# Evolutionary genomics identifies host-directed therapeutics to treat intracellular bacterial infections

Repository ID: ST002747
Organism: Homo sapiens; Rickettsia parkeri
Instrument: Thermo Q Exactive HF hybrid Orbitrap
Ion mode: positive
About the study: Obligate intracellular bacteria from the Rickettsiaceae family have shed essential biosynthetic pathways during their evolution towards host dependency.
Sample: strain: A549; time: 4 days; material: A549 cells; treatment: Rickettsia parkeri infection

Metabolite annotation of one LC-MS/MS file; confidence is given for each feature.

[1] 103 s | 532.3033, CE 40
m=103.0397;h=100(C4H7O3+)  m=391.2846;h=98  m=57.0345;h=49(C3H5O+)
m=67.0552;h=35(C5H7+)  m=79.0551;h=34(C6H7+)  m=93.0706;h=32(C7H9+)
m=81.0707;h=27(C6H9+)  m=91.0549;h=24(C7H7+)  m=95.0863;h=20(C7H11+)
m=157.0502;h=18(C7H9O4+)  m=57.0709;h=16(C4H9+)  m=271.2435;h=15(C20H31+)
m=55.0189;h=14(C3H3O+)  m=121.1020;h=14(C9H13+)  m=55.0552;h=13(C4H7+)
m=107.0865;h=13(C8H11+)  m=69.0709;h=12(C5H9+)  m=205.1958;h=11(C15H25+)
Interpretation: Ion formula C26H47NO8P+; adduct and structure open. Estimated probability 0.92.

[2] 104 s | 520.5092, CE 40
m=520.5117;h=100(C34H66NO2+ precursor)  m=502.5005;h=79(C34H64NO+ (H2O lost))  m=264.2696;h=58(C18H34N+)
m=280.2644;h=40(C18H34NO+)  m=79.0552;h=34(C6H7+)  m=55.0553;h=32(C4H7+)
m=67.0553;h=29(C5H7+)  m=57.0710;h=29(C4H9+)  m=69.0709;h=28(C5H9+)
m=93.0709;h=21(C7H9+)  m=301.7851;h=21  m=184.0739;h=21
m=121.1016;h=19(C9H13+)  m=83.0865;h=17(C6H11+)  m=81.0706;h=17(C6H9+)
m=419.2373;h=16  m=145.1582;h=15  m=363.1729;h=15
Interpretation: Level 3: Cer 18:1;O2/16:0 | C34H67NO3 | [M+H-H2O]+. Double-bond positions are not determined.

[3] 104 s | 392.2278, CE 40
m=113.0603;h=100(C6H9O2+)  m=103.0397;h=16(C4H7O3+)  m=69.0345;h=13(C4H5O+)
m=57.0345;h=7(C3H5O+)  m=301.8084;h=6  m=79.0550;h=6(C6H7+)
m=301.7689;h=5
Interpretation: Ion C18H34NO8+, likely [M+NH4]+ of C18H30O8; structure open. Estimated probability 0.94.
Structure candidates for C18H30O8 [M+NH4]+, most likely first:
  C=C(C)C(=O)OCCOCCOCCOCCOCCOC(=O)C(=C)C, p=49%
  other, p=51%

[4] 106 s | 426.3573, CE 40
m=85.0292;h=100(C4H5O2+)  m=426.3582;h=58(C25H48NO4+ precursor)  m=60.0817;h=11(C3H10N+)
m=301.7863;h=7
Interpretation: Ion formula C25H48NO4+; adduct and structure open. Estimated probability 1.00.

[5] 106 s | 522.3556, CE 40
m=184.0737;h=100(C5H15NO4P+)  m=104.1076;h=86(C5H14NO+)  m=86.0972;h=50(C5H12N+)
m=522.3571;h=32(C26H53NO7P+ precursor)  m=125.0002;h=28(C2H6O4P+)  m=60.0817;h=18(C3H10N+)
m=504.3430;h=6  m=71.0740;h=6
Interpretation: LPC 18:1, C26H52NO7P, [M+H]+; lysophosphatidylcholine by its class-specific fragments.

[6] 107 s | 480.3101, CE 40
m=86.0973;h=100(C5H12N+)  m=104.1077;h=100(C5H14NO+)  m=125.0003;h=66(C2H6O4P+)
m=184.0739;h=50(C5H15NO4P+)  m=181.0263;h=24(C5H10O5P+)  m=339.2898;h=22
m=60.0816;h=19(C3H10N+)  m=71.0738;h=17  m=113.0606;h=12(C6H9O2+)
m=240.1008;h=12(C8H19NO5P+)  m=98.9849;h=9(H4O4P+)  m=57.0344;h=5(C3H5O+)
m=83.0865;h=4(C6H11+)  m=301.8005;h=4
Interpretation: Ion formula C23H47NO7P+; adduct and structure open. Estimated probability 1.00.

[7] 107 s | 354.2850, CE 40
m=103.0760;h=100(C5H11O2+)  m=59.0501;h=37(C3H7O+)  m=87.0449;h=12(C4H7O2+)
m=57.0708;h=6(C4H9+)  m=175.1332;h=4(C9H19O3+ (C8H21NO3 lost))
Interpretation: Ion C17H40NO6+, likely [M+NH4]+ of C17H36O6; structure open. Estimated probability 0.95.
Structure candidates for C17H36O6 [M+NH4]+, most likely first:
  CCCCOCCOCCOCOCCOCCOCCCC, p=38%
  other, p=62%

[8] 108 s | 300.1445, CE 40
m=300.1451;h=100(C14H22NO6+ precursor)  m=106.0658;h=44(C7H8N+ (C7H14O6 lost))  m=282.2791;h=8
m=93.0580;h=8(C6H7N+•)  m=89.0606;h=5(C4H9O2+)  m=282.1344;h=4
m=242.0668;h=2(C10H12NO6+ (C4H10 lost))  m=184.8834;h=2
Interpretation: C14H22NO6+ fits the precursor and fragments; [M+H]+ of C14H21NO6. Structure not assigned.

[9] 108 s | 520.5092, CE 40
m=264.2702;h=100(C18H34N+)  m=520.5103;h=93(C34H66NO2+ precursor)  m=502.4987;h=85
m=301.7891;h=58  m=67.0553;h=46(C5H7+)  m=280.2650;h=44(C18H34NO+)
m=55.0553;h=37(C4H7+)  m=69.0710;h=36(C5H9+)  m=104.1077;h=36
m=95.0863;h=34(C7H11+)  m=57.0709;h=29(C4H9+)  m=81.0710;h=28(C6H9+)
m=79.0553;h=27(C6H7+)  m=83.0867;h=25(C6H11+)  m=82.0658;h=22(C5H8N+)
m=184.0739;h=20  m=382.7722;h=17  m=218.9901;h=16
Interpretation: Fragments are those of a ceramide. Mass fits Cer 18:1;O2/16:0, C34H67NO3, as [M+H-H2O]+.

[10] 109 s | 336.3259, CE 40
m=69.0708;h=100(C5H9+)  m=81.0708;h=96(C6H9+)  m=95.0863;h=87(C7H11+)
m=55.0551;h=86(C4H7+)  m=319.3009;h=77(C22H39O+ (NH3 lost))  m=67.0551;h=70(C5H7+)
m=336.3276;h=55(C22H42NO+ precursor)  m=83.0864;h=55(C6H11+)  m=109.1021;h=47(C8H13+)
m=57.0710;h=47(C4H9+)  m=97.1020;h=34(C7H13+)  m=301.8065;h=33
m=121.1019;h=31(C9H13+)  m=123.1175;h=30(C9H15+)  m=79.0551;h=27(C6H7+)
m=301.2893;h=27  m=93.0708;h=26(C7H9+)  m=301.7722;h=18
Interpretation: Ion formula C22H42NO+; adduct and structure open. Estimated probability 0.99.

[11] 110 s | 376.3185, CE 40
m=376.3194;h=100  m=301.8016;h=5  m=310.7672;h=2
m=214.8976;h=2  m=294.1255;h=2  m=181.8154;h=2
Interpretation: No annotation.

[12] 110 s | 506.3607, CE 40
m=506.3612;h=100(C26H53NO6P+ precursor)  m=86.0972;h=76(C5H12N+)  m=104.1076;h=73(C5H14NO+)
m=125.0002;h=54(C2H6O4P+)  m=184.0737;h=34(C5H15NO4P+)  m=60.0817;h=14(C3H10N+)
m=181.0257;h=11  m=365.3047;h=9  m=71.0740;h=8
m=240.1002;h=8(C8H19NO5P+)  m=98.9849;h=7(H4O4P+)  m=301.7964;h=5
m=56.0505;h=3(C3H6N+)
Interpretation: Ion C26H53NO6P+, likely [M+H]+ of C26H52NO6P; structure open. Class: Glycerophospholipids. Estimated probability 0.94.

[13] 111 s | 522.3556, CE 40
m=184.0739;h=100(C5H15NO4P+)  m=104.1077;h=54(C5H14NO+)  m=86.0972;h=39(C5H12N+)
m=522.3577;h=25(C26H53NO7P+ precursor)  m=125.0004;h=21(C2H6O4P+)  m=301.7911;h=14
m=60.0819;h=13(C3H10N+)  m=383.8707;h=5  m=135.0618;h=4
m=57.0711;h=4(C4H9+)
Interpretation: [M+H]+ of LPC 18:1, C26H52NO7P (rule-based lipid annotation). The chain is known only by its carbons and double bonds.

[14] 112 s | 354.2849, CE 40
m=103.0760;h=100(C5H11O2+)  m=59.0500;h=40(C3H7O+)  m=87.0448;h=13(C4H7O2+)
m=57.0708;h=6(C4H9+)
Interpretation: Ion C17H40NO6+, likely [M+NH4]+ of C17H36O6; structure open. Estimated probability 0.95.
Structure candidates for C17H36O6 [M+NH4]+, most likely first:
  CCCCOCCOCCOCOCCOCCOCCCC, p=38%
  other, p=62%

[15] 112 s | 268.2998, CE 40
m=268.3001;h=100(C18H38N+ precursor)  m=69.0708;h=6(C5H9+ (C13H29N lost))  m=57.0710;h=4(C4H9+)
m=55.0550;h=4(C4H7+)  m=224.1229;h=3  m=50.0297;h=3
m=163.8228;h=3
Interpretation: Ion formula C18H38N+; adduct and structure open. Estimated probability 0.99.

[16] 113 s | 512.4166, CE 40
m=89.0604;h=100(C4H9O2+)  m=327.2021;h=82  m=133.0865;h=62(C6H13O3+)
m=177.1128;h=23(C8H17O4+)  m=301.7763;h=17  m=104.1074;h=15
Interpretation: Ion C26H58NO8+, likely [M+NH4]+ of C26H54O8; structure open. Estimated probability 0.95.
Structure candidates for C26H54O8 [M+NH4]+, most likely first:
  Dodecylheptaglycol, CCCCCCCCCCCCOCCOCCOCCOCCOCCOCCOCCO, p=30%
  CCCCCCCCCCC(C)OCCOCCOCCOCCOCCOCCOCCO (in silico), p=5%
  other, p=65%

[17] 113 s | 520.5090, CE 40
m=520.5110;h=100(C34H66NO2+ precursor)  m=264.2686;h=93  m=502.4969;h=85
m=280.2646;h=45(C18H34NO+)  m=67.0553;h=37(C5H7+)  m=69.0708;h=37(C5H9+)
m=301.8044;h=30  m=93.0708;h=25(C7H9+)  m=81.0708;h=24(C6H9+)
m=95.0863;h=23(C7H11+)  m=71.0872;h=19  m=79.0550;h=18(C6H7+)
m=336.7303;h=18  m=394.8297;h=17  m=252.2701;h=17(C17H34N+)
m=184.0739;h=17  m=367.4417;h=16  m=82.0662;h=16(C5H8N+)
Interpretation: Lipid: Cer 18:1;O2/16:0 (C34H67NO3, [M+H-H2O]+).

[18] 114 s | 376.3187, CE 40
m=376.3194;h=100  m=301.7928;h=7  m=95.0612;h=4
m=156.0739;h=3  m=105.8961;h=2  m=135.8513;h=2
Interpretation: Unassigned.

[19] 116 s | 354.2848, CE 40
m=103.0760;h=100(C5H11O2+)  m=59.0501;h=41(C3H7O+)  m=87.0448;h=13(C4H7O2+)
m=57.0708;h=5(C4H9+)  m=175.1330;h=5(C9H19O3+ (C8H21NO3 lost))
Interpretation: Ion C17H40NO6+, likely [M+NH4]+ of C17H36O6; structure open. Estimated probability 0.95.
Structure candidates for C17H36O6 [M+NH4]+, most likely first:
  CCCCOCCOCCOCOCCOCCOCCCC, p=38%
  other, p=62%

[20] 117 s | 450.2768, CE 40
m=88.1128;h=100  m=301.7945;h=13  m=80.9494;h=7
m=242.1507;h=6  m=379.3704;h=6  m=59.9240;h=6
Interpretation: Not annotated.

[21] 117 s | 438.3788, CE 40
m=89.0605;h=100  m=239.1492;h=89  m=149.0240;h=73
m=133.0863;h=38  m=266.2836;h=28  m=102.1283;h=17
m=71.0865;h=17(C5H11+)  m=85.1021;h=16(C6H13+)  m=57.0708;h=15(C4H9+)
Interpretation: Ion C23H52NO6+, likely [M+NH4]+ of C23H48O6; structure open. Class: Organooxygen compounds. Estimated probability 0.93.
Structure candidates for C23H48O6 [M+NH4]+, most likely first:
  2-[2-[2-[2-(2-tridecoxyethoxy)ethoxy]ethoxy]ethoxy]ethanol, CCCCCCCCCCCCCOCCOCCOCCOCCOCCO, p=27%
  other, p=73%

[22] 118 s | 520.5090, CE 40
m=520.5089;h=100(C34H66NO2+ precursor)  m=264.2690;h=68  m=502.4999;h=58(C34H64NO+ (H2O lost))
m=280.2646;h=39(C18H34NO+)  m=301.7852;h=38  m=67.0553;h=34(C5H7+)
m=79.0554;h=27(C6H7+)  m=55.0553;h=23(C4H7+)  m=95.0860;h=23(C7H11+)
m=69.0712;h=23(C5H9+)  m=82.0660;h=21(C5H8N+)  m=81.0708;h=21(C6H9+)
m=83.0868;h=20(C6H11+)  m=66.8839;h=15  m=78.9818;h=15
m=57.0709;h=15(C4H9+)  m=378.3713;h=14  m=380.6639;h=14
Interpretation: Head-group and chain ions give ceramide: Cer 18:1;O2/16:0, C34H67NO3, [M+H-H2O]+.

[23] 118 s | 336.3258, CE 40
m=81.0708;h=100(C6H9+)  m=69.0708;h=89(C5H9+)  m=67.0551;h=79(C5H7+)
m=95.0862;h=75(C7H11+)  m=55.0551;h=66(C4H7+)  m=319.3014;h=65(C22H39O+ (NH3 lost))
m=336.3288;h=57(C22H42NO+ precursor)  m=83.0864;h=55(C6H11+)  m=109.1018;h=39(C8H13+)
m=97.1020;h=38(C7H13+)  m=301.2912;h=33(C22H37+ (H2O + NH3 lost))  m=57.0711;h=29(C4H9+)
m=93.0708;h=23(C7H9+)  m=107.0868;h=21(C8H11+)  m=79.0554;h=21(C6H7+)
m=121.1021;h=19(C9H13+)  m=123.1175;h=17(C9H15+)  m=301.8054;h=16
Interpretation: Ion formula C22H42NO+; adduct and structure open. Estimated probability 0.99.

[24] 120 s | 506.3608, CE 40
m=506.3620;h=100(C26H53NO6P+ precursor)  m=86.0971;h=57(C5H12N+)  m=104.1078;h=56(C5H14NO+)
m=125.0003;h=49(C2H6O4P+)  m=184.0739;h=24(C5H15NO4P+)  m=301.7933;h=15
m=60.0819;h=11(C3H10N+)  m=181.0273;h=11(C5H10O5P+)  m=71.0742;h=9
m=240.1002;h=7(C8H19NO5P+)  m=98.9850;h=5(H4O4P+)  m=344.0722;h=4
m=79.8894;h=4
Interpretation: Ion C26H53NO6P+, likely [M+H]+ of C26H52NO6P; structure open. Class: Glycerophospholipids. Estimated probability 0.94.

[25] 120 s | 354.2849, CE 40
m=103.0760;h=100(C5H11O2+)  m=59.0501;h=36(C3H7O+)  m=87.0448;h=13(C4H7O2+)
m=57.0708;h=6(C4H9+)
Interpretation: Ion C17H40NO6+, likely [M+NH4]+ of C17H36O6; structure open. Estimated probability 0.95.
Structure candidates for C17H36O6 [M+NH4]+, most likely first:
  CCCCOCCOCCOCOCCOCCOCCCC, p=38%
  other, p=62%

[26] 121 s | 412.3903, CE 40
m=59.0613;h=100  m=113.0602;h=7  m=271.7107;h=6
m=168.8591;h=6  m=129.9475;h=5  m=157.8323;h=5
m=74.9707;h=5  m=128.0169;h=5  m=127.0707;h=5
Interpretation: Unassigned.

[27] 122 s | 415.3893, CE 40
m=119.0859;h=100(C9H11+)  m=336.3260;h=66  m=301.7780;h=60
m=319.3007;h=39(C22H39O+ (C2H12N2O2 lost))  m=81.0710;h=37(C6H9+)  m=67.0553;h=29(C5H7+)
m=55.0554;h=26(C4H7+)  m=83.0867;h=24(C6H11+)  m=95.0862;h=24(C7H11+)
m=69.0713;h=21(C5H9+)  m=316.1033;h=19
Interpretation: Ion formula C24H51N2O3+; adduct and structure open. Another ion of the same compound would help confirm this. Estimated probability 0.91.

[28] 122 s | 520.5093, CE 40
m=520.5056;h=100  m=502.4983;h=82  m=264.2687;h=81
m=301.7993;h=55  m=55.0554;h=35(C4H7+)  m=81.0713;h=30(C6H9+)
m=280.2658;h=25(C18H34NO+)  m=57.0707;h=25(C4H9+)  m=67.0548;h=24(C5H7+)
m=95.0865;h=22(C7H11+)  m=79.0550;h=21(C6H7+)  m=93.0706;h=20(C7H9+)
m=82.0660;h=19(C5H8N+)  m=69.0709;h=19(C5H9+)  m=83.0860;h=19(C6H11+)
m=89.0604;h=17  m=184.0741;h=17  m=152.8464;h=15
Interpretation: [M+H-H2O]+ of Cer 18:1;O2/16:0, C34H67NO3 (rule-based lipid annotation).

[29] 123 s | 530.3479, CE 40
m=133.1016;h=100(C10H13+)  m=189.1126;h=24(C9H17O4+)  m=149.0962;h=21(C10H13O+)
m=171.1019;h=20(C9H15O3+)  m=91.0551;h=19(C7H7+)  m=85.0659;h=10(C5H9O+)
m=57.0710;h=9(C4H9+)  m=111.0814;h=8(C7H11O+)  m=153.0917;h=7(C9H13O2+)
m=337.2017;h=7  m=127.0761;h=7(C7H11O2+)  m=485.2914;h=7(C29H41O6+ (C2H7N lost))
m=57.0347;h=6(C3H5O+)  m=301.7819;h=6  m=105.0709;h=5(C8H9+)
m=69.0710;h=5(C5H9+)  m=81.0707;h=5(C6H9+)  m=79.0554;h=4(C6H7+)
Interpretation: Ion C31H48NO6+, likely [M+NH4]+ of C31H44O6; structure open. Estimated probability 0.90.
